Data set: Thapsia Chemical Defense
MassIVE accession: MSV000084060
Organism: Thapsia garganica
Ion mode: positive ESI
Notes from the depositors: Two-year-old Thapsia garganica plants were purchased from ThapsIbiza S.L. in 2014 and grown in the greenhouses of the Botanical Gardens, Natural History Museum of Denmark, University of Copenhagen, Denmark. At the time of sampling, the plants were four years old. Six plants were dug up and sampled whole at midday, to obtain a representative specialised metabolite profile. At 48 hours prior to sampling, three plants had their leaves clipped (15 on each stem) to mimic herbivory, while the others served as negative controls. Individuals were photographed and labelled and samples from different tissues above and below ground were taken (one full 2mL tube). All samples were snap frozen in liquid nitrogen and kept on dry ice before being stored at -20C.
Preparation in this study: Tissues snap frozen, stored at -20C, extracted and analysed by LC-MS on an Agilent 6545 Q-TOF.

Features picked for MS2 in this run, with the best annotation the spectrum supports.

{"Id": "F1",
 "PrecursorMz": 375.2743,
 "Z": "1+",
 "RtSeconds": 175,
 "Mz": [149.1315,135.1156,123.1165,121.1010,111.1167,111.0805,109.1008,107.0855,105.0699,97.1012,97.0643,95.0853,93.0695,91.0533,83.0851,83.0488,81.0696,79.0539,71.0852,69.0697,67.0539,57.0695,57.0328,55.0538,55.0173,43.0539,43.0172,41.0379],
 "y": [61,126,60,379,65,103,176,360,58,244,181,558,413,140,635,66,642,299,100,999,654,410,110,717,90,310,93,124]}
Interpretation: Ion C20H39O6+, likely [M+H]+ of C20H38O6; structure open.
Fragment ions: 41.0379 C3H5+; 43.0172 C2H3O+; 43.0539 C3H7+; 55.0173 C3H3O+; 55.0538 C4H7+; 57.0328 C3H5O+; 57.0695 C4H9+; 67.0539 C5H7+; 69.0697 C5H9+; 71.0852 C5H11+; 79.0539 C6H7+; 81.0696 C6H9+; 83.0488 C5H7O+; 83.0851 C6H11+; 91.0533 C7H7+; 93.0695 C7H9+; 95.0853 C7H11+; 97.0643 C6H9O+; 97.1012 C7H13+; 105.0699 C8H9+; 107.0855 C8H11+; 109.1008 C8H13+; 111.0805 C7H11O+; 111.1167 C8H15+; 121.1010 C9H13+; 123.1165 C9H15+; 135.1156 C10H15+; 149.1315 C11H17+

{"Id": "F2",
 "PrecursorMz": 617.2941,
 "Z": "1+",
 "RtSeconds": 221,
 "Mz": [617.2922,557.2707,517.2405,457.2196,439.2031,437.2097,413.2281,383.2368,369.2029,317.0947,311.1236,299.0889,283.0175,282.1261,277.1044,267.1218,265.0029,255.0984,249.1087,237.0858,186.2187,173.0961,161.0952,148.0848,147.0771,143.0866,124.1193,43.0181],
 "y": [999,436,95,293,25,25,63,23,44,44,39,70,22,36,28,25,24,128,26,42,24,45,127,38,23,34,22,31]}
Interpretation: Ion C31H46NaO11+, likely [M+Na]+ of C31H46O11; structure open. Likely class: Carboxylic acids and derivatives.
Fragment ions: 43.0181 C2H3O+; 147.0771 C8H12NaO+; 161.0952 C11H13O+; 173.0961 C12H13O+; 249.1087 C12H18NaO4+; 255.0984 C14H16NaO3+; 267.1218 C14H19O5+; 311.1236 C17H20NaO4+; 557.2707 C29H42NaO9+; 617.2922 C31H46NaO11+ precursor
Structure candidates for C31H46O11 [M+Na]+, most likely first: CC=C(C)C(=O)OC1C(C)=C2C(C1OC(=O)CCCCC(C)CC)C(C)(OC(C)=O)CC(O)C1(O)C2OC(=O)C1(C)O (in silico) 6%; CCC(C)CCCCC(=O)OC1C(O)C(C)=C2C1C(C)(OC(C)=O)CC(OC(=O)C=C(C)C)C1(O)C2OC(=O)C1(C)O (in silico) 5%; something else 89%

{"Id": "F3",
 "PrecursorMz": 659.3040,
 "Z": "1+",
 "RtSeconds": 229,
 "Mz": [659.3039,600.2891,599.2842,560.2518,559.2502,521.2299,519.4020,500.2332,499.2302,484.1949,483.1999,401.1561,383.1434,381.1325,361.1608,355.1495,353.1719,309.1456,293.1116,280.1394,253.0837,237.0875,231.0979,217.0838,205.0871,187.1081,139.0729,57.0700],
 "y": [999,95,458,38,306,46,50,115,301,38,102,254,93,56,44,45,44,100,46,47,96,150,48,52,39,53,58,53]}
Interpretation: Ion C33H48NaO12+, likely [M+Na]+ of C33H48O12; structure open.
Fragment ions: 57.0700 C4H9+; 139.0729 C6H12NaO2+; 187.1081 C11H16NaO+; 231.0979 C12H16NaO3+; 237.0875 C14H14NaO2+; 361.1608 C18H26NaO6+; 381.1325 C20H22NaO6+; 383.1434 C20H24NaO6+; 483.1999 C25H32NaO8+; 659.3039 C33H48NaO12+ precursor
Structure candidates for C33H48O12 [M+Na]+, most likely first: CC=C(C)C(=O)OC1C(C)=C2C(C1OC(=O)CCCCCCC)C(C)(OC(C)=O)CC(OC(=O)CC)C1(O)C2OC(=O)C1(C)O 7%; CC=C(C)C(=O)OC1C(C)=C2C(C1OC(=O)CCCCC)C(C)(OC(C)=O)CC(OC(=O)C(C)CC)C1(O)C2OC(=O)C1(C)O (in silico) 7%; CC=C(C)C(=O)OC1C(C)=C2C(C1OC(=O)CCCCC)C(C)(OC(C)=O)CC(OC(=O)CCC)C1(O)C2OC2OCOC21C 4%; something else 82%

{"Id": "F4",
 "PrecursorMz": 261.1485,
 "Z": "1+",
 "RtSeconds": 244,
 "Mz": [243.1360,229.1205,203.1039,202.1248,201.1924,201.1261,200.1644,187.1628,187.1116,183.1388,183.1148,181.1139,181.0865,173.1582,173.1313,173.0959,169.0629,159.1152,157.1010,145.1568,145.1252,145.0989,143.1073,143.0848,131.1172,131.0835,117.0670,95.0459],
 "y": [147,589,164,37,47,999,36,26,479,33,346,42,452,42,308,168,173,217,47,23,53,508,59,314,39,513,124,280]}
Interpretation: The ion is C16H21O3+.
Fragment ions: 143.0848 C11H11+; 143.1073 C8H15O2+; 157.1010 C12H13+; 159.1152 C12H15+; 173.0959 C12H13O+; 173.1313 C13H17+; 181.0865 C10H13O3+; 187.1116 C13H15O+; 201.1261 C14H17O+; 229.1205 C15H17O2+; 243.1360 C16H19O2+

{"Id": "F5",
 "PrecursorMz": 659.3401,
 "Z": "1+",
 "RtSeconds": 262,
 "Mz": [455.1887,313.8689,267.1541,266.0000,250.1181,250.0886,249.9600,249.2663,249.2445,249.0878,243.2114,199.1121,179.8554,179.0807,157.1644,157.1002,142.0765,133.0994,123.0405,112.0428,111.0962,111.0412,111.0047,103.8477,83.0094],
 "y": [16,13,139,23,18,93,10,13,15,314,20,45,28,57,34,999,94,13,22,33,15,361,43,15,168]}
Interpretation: Unknown.

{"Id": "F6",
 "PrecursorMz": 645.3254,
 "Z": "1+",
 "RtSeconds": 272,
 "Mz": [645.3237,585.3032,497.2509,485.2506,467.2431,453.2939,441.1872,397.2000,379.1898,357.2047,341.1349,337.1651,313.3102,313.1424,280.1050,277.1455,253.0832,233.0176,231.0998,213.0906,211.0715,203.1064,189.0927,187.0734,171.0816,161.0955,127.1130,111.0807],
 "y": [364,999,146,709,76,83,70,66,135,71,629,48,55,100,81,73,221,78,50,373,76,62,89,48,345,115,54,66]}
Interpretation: Ion C33H50NaO11+, likely [M+Na]+ of C33H50O11; structure open. Likely class: Carboxylic acids and derivatives.
Fragment ions: 111.0807 C7H11O+; 161.0955 C11H13O+; 187.0734 C10H12NaO2+; 203.1064 C13H15O2+; 211.0715 C12H12NaO2+; 213.0906 C14H13O2+; 253.0832 C14H14NaO3+; 313.3102 C20H41O2+; 337.1651 C18H25O6+; 379.1898 C22H28NaO4+; 441.1872 C23H30NaO7+; 453.2939 C27H42NaO4+; 467.2431 C19H40NaO11+; 497.2509 C27H38NaO7+; 645.3237 C33H50NaO11+ precursor
Structure candidates for C33H50O11 [M+Na]+, most likely first: CC=C(C)C(=O)OC1C(C)=C2C(C1OC(=O)CCCCCCC)C(C)(OC(C)=O)CC(OC(=O)CCC)C1(O)CC(O)OC21 (in silico) 6%; CC=C(C)C(=O)OC1C(C)=C2C(C1OC(=O)CCCCCCC)C(C)(OC(C)=O)CC(OC(=O)CCC)C1(O)C(O)COC21 (in silico) 4%; something else 90%

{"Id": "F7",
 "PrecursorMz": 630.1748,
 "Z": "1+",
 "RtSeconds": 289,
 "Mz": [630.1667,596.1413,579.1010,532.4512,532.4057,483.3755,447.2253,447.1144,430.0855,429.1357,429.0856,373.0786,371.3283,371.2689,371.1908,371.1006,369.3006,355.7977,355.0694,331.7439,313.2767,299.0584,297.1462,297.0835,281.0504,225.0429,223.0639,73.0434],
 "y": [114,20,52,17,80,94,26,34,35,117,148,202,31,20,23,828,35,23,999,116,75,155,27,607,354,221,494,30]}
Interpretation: Not annotated.

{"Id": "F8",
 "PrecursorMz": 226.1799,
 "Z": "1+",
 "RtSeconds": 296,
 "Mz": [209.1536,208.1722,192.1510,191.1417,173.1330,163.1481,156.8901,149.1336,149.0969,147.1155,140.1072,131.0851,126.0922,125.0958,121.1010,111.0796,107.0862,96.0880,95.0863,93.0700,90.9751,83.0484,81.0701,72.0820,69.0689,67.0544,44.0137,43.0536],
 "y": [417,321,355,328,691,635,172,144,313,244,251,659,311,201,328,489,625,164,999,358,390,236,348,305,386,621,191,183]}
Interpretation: Ion C13H24NO2+, likely [M+H]+ of C13H23NO2; structure open.
Fragment ions: 43.0536 C3H7+; 44.0137 CH2NO+; 67.0544 C5H7+; 69.0689 C5H9+; 81.0701 C6H9+; 83.0484 C5H7O+; 93.0700 C7H9+; 95.0863 C7H11+; 107.0862 C8H11+; 111.0796 C7H11O+; 121.1010 C9H13+; 125.0958 C8H13O+; 131.0851 C10H11+; 140.1072 C8H14NO+; 147.1155 C11H15+; 163.1481 C12H19+; 173.1330 C13H17+; 191.1417 C13H19O+; 192.1510 C13H20O+•; 209.1536 C13H21O2+

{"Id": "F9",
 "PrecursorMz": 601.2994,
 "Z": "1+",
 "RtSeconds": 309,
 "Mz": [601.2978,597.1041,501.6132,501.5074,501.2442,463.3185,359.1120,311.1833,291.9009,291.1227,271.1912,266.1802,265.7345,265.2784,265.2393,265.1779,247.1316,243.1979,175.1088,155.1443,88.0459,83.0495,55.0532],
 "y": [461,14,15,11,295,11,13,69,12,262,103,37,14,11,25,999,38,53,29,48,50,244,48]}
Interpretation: Ion C31H46NaO10+, likely [M+Na]+ of C31H46O10; structure open.
Fragment ions: 55.0532 C4H7+; 83.0495 C5H7O+; 271.1912 C15H27O4+; 291.1227 C16H19O5+; 601.2978 C31H46NaO10+ precursor
Structure candidates for C31H46O10 [M+Na]+, most likely first: CC=C(C)C(=O)OC(c1cc(OC)c2c(c1)OCO2)C(C)OC(=O)C(C)(O)C(C)OC(=O)CCCCCCCCC (in silico) 22%; something else 78%

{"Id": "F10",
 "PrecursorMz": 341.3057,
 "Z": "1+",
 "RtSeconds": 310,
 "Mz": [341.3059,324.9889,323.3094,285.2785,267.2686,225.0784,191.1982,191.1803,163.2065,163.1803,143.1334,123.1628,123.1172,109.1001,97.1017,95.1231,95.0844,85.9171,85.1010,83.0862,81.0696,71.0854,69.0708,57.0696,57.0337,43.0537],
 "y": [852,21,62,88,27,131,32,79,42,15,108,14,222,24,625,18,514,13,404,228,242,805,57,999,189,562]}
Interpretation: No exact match. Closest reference: MG 14:0 ([M+H-H2O]+ 285.2424), shifted by +56.0626 (+C4H8). Ion formula C21H41O3+. The scaffold is a hypothesis.
Fragment ions: 57.0337 C3H5O+; 57.0696 C4H9+; 69.0708 C5H9+; 71.0854 C5H11+; 81.0696 C6H9+; 83.0862 C6H11+; 85.1010 C6H13+; 95.0844 C7H11+; 97.1017 C7H13+; 109.1001 C8H13+; 123.1172 C9H15+; 267.2686 C18H35O+; 285.2785 C18H37O2+; 341.3059 C21H41O3+ precursor

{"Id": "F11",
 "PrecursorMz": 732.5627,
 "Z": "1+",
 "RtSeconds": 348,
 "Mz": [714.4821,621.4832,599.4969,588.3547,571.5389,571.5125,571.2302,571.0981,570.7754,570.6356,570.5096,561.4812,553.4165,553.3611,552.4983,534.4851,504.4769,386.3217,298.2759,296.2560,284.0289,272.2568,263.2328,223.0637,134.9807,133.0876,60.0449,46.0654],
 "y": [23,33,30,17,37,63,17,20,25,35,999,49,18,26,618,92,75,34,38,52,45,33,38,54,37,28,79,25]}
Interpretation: Ion C40H78NO10+, likely [M+H]+ of C40H77NO10; structure open.
Fragment ions: 60.0449 C2H6NO+; 296.2560 C18H34NO2+; 504.4769 C33H62NO2+; 534.4851 C34H64NO3+; 552.4983 C34H66NO4+; 570.5096 C34H68NO5+

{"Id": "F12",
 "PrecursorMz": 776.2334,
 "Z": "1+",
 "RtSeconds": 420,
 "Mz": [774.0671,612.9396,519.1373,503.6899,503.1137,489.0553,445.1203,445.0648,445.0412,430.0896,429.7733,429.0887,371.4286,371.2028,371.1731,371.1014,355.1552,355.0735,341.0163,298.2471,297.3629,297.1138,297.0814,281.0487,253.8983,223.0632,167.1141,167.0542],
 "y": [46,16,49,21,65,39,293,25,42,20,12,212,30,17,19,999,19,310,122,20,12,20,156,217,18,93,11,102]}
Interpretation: Unassigned.

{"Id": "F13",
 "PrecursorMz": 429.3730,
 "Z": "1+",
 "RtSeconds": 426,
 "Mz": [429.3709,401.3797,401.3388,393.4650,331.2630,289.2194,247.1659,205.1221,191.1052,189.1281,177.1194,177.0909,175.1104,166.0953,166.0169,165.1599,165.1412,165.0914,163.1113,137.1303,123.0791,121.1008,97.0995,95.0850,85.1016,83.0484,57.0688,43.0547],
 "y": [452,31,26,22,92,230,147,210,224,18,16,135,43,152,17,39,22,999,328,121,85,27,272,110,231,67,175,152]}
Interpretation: Ion C29H49O2+, likely [M+H]+ of C29H48O2; structure open. Likely class: Prenol lipids.
Fragment ions: 43.0547 C3H7+; 57.0688 C4H9+; 83.0484 C5H7O+; 85.1016 C6H13+; 95.0850 C7H11+; 123.0791 C8H11O+; 163.1113 C11H15O+; 165.0914 C10H13O2+; 175.1104 C12H15O+; 177.0909 C11H13O2+; 191.1052 C12H15O2+; 205.1221 C13H17O2+; 331.2630 C22H35O2+; 429.3709 C29H49O2+ precursor
Structure candidates for C29H48O2 [M+H]+, most likely first: Cc1c(C)c2c(c(C)c1O)C=CC(C)(CCCC(C)CCCC(C)CCCC(C)C)O2 30%; Cc1c(C)c2c(c(C)c1O)CCC(C)(CCCC(C)CCCC(C)CCC1CC1C)O2 4%; C=C(C)C(CCC(C)CCCC(C)C)CCC1(C)CCc2c(C)c(O)c(C)c(C)c2O1 4%; something else 62%
